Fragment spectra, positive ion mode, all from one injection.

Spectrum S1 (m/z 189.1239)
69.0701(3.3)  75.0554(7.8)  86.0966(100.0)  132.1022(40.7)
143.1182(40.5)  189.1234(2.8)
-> Assigned ions: 143.1182 C7H15N2O+, 132.1022 C6H14NO2+, 86.0966 C5H12N+. C8H17N2O3+; most likely C8H16N2O3 as [M+H]+. No structure assigned. Likely class: Carboxylic acids and derivatives. RT = 2.4 min.
Structure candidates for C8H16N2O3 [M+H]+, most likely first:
Gly-Ile, CCC(C)C(NC(=O)CN)C(=O)O (0.16)
Gly-Leu, CC(C)CC(NC(=O)CN)C(=O)O (0.12)
other (0.72)

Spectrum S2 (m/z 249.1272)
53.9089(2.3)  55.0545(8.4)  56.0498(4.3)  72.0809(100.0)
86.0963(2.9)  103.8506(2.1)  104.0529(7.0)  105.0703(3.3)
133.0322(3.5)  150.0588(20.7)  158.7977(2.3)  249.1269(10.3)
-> [M+H]+ of C10H20N2O3S; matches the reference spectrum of CSCCC(NC(=O)C(N)C(C)C)C(=O)O. Class: Organic acids and derivatives / Carboxylic acids and derivatives. RT = 2.4 min

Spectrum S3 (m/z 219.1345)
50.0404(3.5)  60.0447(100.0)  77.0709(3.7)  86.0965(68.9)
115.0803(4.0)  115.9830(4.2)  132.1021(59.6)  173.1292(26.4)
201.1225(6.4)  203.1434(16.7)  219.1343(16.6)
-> Level 2: Serylleucine | C9H18N2O4 | [M+H]+ | C(=O)(O)C(CC(C)C)NC(=O)C(N)CO Regioisomers cannot be ruled out by MS2. Belongs to Carboxylic acids and derivatives. RT = 2.5 min

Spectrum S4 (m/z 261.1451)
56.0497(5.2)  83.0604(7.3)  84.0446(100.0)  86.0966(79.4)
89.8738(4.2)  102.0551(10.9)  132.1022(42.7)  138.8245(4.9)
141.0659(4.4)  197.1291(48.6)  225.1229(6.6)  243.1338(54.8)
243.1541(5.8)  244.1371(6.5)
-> C11H21N2O5+; most likely C11H20N2O5 as [M+H]+. No structure assigned. Likely class: Carboxylic acids and derivatives. RT = 2.6 min.
Structure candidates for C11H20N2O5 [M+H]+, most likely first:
glutamylisoleucine, CCC(C)C(NC(=O)C(N)CCC(=O)O)C(=O)O (0.43)
Glu-Leu, CC(C)CC(NC(=O)C(N)CCC(=O)O)C(=O)O (0.03)
gamma-Glu-Ile, CCC(C)C(NC(=O)CCC(N)C(=O)O)C(=O)O (0.03)
other (0.51)

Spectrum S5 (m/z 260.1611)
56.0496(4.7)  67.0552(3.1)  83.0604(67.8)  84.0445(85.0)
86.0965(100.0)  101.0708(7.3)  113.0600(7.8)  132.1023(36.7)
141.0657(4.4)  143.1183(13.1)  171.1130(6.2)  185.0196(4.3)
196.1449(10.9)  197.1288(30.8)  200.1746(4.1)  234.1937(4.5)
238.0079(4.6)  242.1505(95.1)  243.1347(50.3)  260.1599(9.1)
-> Assigned ions: 242.1505 C11H20N3O3+, 86.0965 C5H12N+, 84.0445 C4H6NO+. C11H22N3O4+; most likely C11H21N3O4 as [M+H]+. No structure assigned. Likely class: Carboxylic acids and derivatives. RT = 2.6 min.
Structure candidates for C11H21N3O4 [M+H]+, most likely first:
Gln-Ile, CCC(C)C(NC(=O)C(N)CCC(N)=O)C(=O)O (0.10)
Gln-Leu, CC(C)CC(NC(=O)C(N)CCC(N)=O)C(=O)O (0.06)
other (0.84)

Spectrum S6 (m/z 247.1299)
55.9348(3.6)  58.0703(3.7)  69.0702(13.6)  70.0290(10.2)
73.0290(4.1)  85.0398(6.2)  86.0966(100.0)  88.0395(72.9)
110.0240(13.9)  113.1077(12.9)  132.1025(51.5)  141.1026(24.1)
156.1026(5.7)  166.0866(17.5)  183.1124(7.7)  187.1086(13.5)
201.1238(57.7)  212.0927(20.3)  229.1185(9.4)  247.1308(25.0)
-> Formula C10H18N2O5, ion [M+H]+. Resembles aspartylleucine (CC(C)CC(NC(=O)C(N)CC(=O)O)C(=O)O) but not peak for peak; possibly an isomer. Compound class: Organic acids and derivatives > Carboxylic acids and derivatives. RT = 2.9 min

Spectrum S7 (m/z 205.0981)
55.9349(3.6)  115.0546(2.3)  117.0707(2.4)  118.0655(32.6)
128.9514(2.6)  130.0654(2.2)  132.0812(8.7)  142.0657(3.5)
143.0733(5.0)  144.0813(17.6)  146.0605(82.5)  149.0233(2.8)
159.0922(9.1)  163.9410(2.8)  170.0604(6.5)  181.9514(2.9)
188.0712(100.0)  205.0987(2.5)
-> Putatively Tryptophan (C11H12N2O2, [M+H]+): NC(Cc1c[nH]c2ccccc12)C(=O)O. (Organoheterocyclic compounds > Indoles and derivatives). RT = 2.9 min

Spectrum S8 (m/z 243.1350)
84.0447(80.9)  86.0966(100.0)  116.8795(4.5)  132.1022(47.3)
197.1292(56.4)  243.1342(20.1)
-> Assigned ions: 197.1292 C10H17N2O2+, 86.0966 C5H12N+, 84.0447 C4H6NO+. Ion formula C11H19N2O4+; adduct and structure open. Likely class: Carboxylic acids and derivatives. RT = 2.9 min

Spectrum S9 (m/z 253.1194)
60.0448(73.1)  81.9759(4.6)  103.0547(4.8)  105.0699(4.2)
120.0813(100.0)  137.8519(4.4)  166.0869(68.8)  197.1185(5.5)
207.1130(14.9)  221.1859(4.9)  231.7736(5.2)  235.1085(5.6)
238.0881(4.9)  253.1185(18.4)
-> Ser-phe, NC(CO)C(=O)NC(Cc1ccccc1)C(=O)O or a close isomer (C12H16N2O4, [M+H]+). Likely class: Carboxylic acids and derivatives. RT = 3.0 min.
Structure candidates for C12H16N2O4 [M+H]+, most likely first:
Ser-phe, NC(CO)C(=O)NC(Cc1ccccc1)C(=O)O (0.92)
other (0.08)

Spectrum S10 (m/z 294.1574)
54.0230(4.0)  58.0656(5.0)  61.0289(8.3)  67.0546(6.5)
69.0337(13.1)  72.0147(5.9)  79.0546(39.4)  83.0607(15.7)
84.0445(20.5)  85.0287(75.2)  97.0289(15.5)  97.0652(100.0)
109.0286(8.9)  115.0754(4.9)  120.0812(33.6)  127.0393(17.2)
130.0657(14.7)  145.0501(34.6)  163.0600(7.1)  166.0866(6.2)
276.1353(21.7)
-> Fragment formulas: 145.0501 C6H9O4+, 97.0652 C6H9O+, 85.0287 C4H5O2+, 79.0546 C6H7+. Ion formula C12H24NO7+; adduct and structure open. Likely class: Organooxygen compounds. RT = 3.0 min

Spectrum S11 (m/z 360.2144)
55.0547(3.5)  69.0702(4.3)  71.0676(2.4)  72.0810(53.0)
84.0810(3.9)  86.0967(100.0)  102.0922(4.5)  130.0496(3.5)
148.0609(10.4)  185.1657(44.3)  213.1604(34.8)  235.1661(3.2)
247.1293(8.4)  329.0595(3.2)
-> C16H30N3O6+; most likely C16H29N3O6 as [M+H]+. No structure assigned. Likely class: Polypeptides. RT = 3.1 min.
Structure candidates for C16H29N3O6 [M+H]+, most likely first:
Ile-Val-Glu, CCC(C)C(N)C(=O)NC(C(=O)NC(CCC(=O)O)C(=O)O)C(C)C (0.48)
Leu-Val-Glu, CC(C)CC(N)C(=O)NC(C(=O)NC(CCC(=O)O)C(=O)O)C(C)C (0.06)
Val-Ile-Glu, CCC(C)C(NC(=O)C(N)C(C)C)C(=O)NC(CCC(=O)O)C(=O)O (0.04)
other (0.42)

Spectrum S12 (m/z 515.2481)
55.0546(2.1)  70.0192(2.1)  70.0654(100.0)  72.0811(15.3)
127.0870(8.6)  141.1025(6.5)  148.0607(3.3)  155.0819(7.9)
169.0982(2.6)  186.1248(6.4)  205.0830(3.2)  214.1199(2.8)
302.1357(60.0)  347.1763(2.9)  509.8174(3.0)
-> C21H35N6O9+; most likely C21H34N6O9 as [M+H]+. No structure assigned. Likely class: Carboxylic acids and derivatives. RT = 3.1 min.
Structure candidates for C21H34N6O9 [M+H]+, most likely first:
CC(C)C(NC(=O)C(N)CC(N)=O)C(=O)N1CCCC1C(=O)NCC(=O)NC(CCC(=O)O)C(=O)O (in silico) (0.21)
other (0.79)

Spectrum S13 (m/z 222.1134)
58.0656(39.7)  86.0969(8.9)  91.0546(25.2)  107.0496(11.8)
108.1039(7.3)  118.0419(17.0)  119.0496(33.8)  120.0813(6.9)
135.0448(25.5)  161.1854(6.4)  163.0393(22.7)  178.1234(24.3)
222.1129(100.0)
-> Fragments: 178.1234 C11H16NO+, 163.0393 C9H7O3+, 135.0448 C8H7O2+, 119.0496 C8H7O+, 91.0546 C7H7+, 58.0656 C3H8N+. Ion formula C12H16NO3+; adduct and structure open. RT = 3.1 min

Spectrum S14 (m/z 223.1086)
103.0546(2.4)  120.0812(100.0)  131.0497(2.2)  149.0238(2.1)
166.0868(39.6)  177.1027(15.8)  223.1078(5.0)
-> Main product ions: 166.0868 C9H12NO2+, 120.0812 C8H10N+. [M+H]+ of Glycyl-L-phenylalanine (C11H14N2O3); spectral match. NCC(=O)NC(Cc1ccccc1)C(=O)O. (Organic acids and derivatives / Carboxylic acids and derivatives). RT = 3.1 min

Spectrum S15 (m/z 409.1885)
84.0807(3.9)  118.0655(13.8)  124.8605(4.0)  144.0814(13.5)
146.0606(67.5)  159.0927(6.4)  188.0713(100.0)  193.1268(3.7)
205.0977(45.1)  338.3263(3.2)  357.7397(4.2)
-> Ion formula C22H25N4O4+; adduct and structure open. Likely class: Indoles and derivatives. RT = 3.1 min.
Structure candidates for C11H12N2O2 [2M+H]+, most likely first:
Tryptophan, NC(Cc1c[nH]c2ccccc12)C(=O)O (0.30)
other (0.70)

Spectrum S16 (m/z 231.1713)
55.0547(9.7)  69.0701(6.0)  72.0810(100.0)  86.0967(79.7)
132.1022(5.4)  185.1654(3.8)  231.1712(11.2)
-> Neutral losses: CH2O2 (formic acid (or H2O + CO)) to 185.1654. Characteristic ions: 86.0967 leucine/isoleucine immonium, 72.0810 valine immonium. C11H22N2O3, seen as [M+H]+. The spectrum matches ValylIsoleucine, CCC(C)C(NC(=O)C(N)C(C)C)C(=O)O (MSI level 2). Regioisomers cannot be ruled out by MS2. Belongs to Organic acids and derivatives > Carboxylic acids and derivatives. RT = 3.1 min

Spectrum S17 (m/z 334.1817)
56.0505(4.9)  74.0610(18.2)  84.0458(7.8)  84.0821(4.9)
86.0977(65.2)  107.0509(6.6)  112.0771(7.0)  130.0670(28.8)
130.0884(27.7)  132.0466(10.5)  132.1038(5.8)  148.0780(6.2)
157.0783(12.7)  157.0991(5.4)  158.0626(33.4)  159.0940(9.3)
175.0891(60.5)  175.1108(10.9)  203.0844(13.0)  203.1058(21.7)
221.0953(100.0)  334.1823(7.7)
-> No confident match or formula. RT = 3.3 min

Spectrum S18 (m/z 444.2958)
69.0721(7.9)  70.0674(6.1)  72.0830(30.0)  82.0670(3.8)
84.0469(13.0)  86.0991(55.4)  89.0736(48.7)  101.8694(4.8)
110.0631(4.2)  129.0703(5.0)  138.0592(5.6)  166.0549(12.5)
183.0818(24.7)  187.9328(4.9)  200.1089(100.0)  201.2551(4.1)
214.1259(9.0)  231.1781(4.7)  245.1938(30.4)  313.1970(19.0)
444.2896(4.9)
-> Unassigned. RT = 4.0 min

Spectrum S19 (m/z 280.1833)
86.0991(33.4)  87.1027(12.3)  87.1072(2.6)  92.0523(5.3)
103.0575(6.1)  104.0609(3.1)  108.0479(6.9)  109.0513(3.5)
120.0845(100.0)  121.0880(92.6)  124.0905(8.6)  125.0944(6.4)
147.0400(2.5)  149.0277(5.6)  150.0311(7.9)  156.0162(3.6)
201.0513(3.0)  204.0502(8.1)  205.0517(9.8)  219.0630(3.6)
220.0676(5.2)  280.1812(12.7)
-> Not annotated. RT = 4.1 min

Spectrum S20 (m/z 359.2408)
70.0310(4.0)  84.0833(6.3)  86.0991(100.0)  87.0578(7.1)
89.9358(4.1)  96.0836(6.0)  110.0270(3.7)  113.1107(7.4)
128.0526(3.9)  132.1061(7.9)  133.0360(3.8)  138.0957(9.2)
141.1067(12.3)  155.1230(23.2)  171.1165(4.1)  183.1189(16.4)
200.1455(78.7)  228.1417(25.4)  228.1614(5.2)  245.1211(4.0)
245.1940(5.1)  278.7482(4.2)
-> No confident match or formula. RT = 4.1 min

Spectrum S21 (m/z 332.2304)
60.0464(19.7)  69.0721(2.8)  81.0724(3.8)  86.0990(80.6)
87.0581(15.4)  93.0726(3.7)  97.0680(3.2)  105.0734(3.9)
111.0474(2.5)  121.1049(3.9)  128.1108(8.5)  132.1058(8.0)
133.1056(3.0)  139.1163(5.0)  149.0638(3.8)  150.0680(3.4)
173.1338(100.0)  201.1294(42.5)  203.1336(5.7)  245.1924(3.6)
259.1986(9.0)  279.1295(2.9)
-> No annotation. RT = 4.1 min

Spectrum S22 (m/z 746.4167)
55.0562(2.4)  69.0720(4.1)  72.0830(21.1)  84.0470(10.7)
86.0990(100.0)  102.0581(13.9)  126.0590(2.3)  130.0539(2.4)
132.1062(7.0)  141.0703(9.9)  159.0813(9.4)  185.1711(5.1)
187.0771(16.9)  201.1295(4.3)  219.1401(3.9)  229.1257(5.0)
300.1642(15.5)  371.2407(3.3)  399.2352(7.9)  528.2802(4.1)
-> Unassigned. RT = 4.2 min

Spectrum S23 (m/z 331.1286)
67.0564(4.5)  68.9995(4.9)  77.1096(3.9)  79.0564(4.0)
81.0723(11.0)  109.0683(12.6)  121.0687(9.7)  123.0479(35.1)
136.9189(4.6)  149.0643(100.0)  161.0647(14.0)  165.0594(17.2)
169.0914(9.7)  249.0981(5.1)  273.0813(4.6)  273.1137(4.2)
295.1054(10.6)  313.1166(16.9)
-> Ion C18H20FN2OS+; neutral C18H19FN2OS, RDBE 10; structure open. RT = 4.2 min

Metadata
Organism or sample type: Mus musculus
Instrument: Q Exactive
Study: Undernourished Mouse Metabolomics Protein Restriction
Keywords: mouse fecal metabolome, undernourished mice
